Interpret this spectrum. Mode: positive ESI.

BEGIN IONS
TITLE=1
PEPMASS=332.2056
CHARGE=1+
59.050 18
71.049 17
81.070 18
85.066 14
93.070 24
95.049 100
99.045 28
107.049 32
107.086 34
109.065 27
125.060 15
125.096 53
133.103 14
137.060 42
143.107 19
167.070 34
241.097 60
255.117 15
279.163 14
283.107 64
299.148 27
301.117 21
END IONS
C16H30NO6+; most likely C16H26O6 as [M+NH4]+. No structure assigned. (p = 0.93). It comes off at 175 s.

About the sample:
Organism: Homo sapiens
MS platform: Q Exactive
Study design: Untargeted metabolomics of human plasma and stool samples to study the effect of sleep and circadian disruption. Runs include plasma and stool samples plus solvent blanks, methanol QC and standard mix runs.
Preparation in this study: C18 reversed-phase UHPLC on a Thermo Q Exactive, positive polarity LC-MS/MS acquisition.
Method: C18 RP-UHPLC, positive mode, Q Exactive
Material: feces
Title: ONR HumanStudy
Keywords: Sleep
Repository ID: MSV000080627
